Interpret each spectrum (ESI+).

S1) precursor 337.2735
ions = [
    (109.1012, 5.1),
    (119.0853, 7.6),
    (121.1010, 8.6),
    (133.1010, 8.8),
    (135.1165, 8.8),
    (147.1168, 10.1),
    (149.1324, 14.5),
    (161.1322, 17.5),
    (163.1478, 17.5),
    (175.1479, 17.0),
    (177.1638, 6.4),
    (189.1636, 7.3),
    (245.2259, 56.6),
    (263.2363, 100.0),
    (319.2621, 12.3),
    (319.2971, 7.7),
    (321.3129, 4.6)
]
Composition C21H37O3+; not identified further. tR 28.0 min.

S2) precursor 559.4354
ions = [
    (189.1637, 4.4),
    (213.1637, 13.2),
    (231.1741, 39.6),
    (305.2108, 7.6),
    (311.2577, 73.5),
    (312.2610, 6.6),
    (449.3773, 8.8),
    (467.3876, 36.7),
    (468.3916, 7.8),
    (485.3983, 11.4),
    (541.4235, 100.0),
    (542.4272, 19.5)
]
Composition C35H59O5+; not identified further. tR 26.6 min.

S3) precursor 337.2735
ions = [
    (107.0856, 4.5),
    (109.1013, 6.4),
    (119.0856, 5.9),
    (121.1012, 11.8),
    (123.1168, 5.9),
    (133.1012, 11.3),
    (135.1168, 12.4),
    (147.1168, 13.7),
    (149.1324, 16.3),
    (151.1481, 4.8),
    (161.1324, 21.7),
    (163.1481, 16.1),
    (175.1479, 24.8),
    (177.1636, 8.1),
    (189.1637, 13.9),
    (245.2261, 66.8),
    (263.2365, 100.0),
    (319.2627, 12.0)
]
Composition C21H37O3+; not identified further. tR 28.7 min.

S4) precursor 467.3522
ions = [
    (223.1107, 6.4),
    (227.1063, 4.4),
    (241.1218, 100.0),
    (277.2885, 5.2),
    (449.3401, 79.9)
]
Composition C31H47O3+; not identified further. tR 31.5 min.
Ranked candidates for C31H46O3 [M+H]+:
- CC(=CCC1=C(C)C(=O)c2ccccc2C1=O)CC(O)CC(C)CCCC(C)CCCC(C)C (0.16)
- Phytonadione epoxide, (E,2S,3R)-, CC(=CCC12OC1(C)C(=O)c1ccccc1C2=O)CCCC(C)CCCC(C)CCCC(C)C (0.14)
- omega-hydroxyphylloquinone, CC(=CCC1=C(C)C(=O)c2ccccc2C1=O)CCCC(C)CCCC(C)CCCC(C)CO (0.11)
- not listed (0.59)

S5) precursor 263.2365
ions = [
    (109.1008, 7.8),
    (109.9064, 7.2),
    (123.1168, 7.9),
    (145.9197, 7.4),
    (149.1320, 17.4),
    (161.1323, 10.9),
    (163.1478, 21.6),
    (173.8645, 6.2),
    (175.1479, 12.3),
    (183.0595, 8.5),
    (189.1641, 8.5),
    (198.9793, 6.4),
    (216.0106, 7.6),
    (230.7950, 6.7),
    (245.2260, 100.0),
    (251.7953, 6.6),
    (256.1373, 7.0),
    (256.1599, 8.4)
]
Composition C18H31O+; not identified further. tR 30.1 min.

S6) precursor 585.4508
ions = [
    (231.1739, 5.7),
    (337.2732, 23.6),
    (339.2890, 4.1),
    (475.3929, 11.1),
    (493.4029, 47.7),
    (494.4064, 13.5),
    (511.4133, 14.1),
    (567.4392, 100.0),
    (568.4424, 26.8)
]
Level 4: C37H61O5+. tR 29.6 min.

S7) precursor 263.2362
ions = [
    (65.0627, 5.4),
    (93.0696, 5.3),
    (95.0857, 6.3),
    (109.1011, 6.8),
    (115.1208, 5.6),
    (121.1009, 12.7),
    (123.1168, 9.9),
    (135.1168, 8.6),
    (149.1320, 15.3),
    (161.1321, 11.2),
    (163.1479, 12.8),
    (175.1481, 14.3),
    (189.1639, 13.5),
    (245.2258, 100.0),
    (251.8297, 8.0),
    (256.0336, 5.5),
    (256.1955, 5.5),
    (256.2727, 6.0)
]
Formula only (level 4): ion C18H31O+; adduct uncertain. tR 29.5 min.

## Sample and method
Source: Ascophyllum nodosum
Mass spectrometer: LTQ Orbitrap
Study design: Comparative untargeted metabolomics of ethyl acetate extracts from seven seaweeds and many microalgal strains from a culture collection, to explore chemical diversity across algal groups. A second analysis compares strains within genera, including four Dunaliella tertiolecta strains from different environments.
Sample metadata: material: seaweed tissue extract; extract: ethyl acetate
Title: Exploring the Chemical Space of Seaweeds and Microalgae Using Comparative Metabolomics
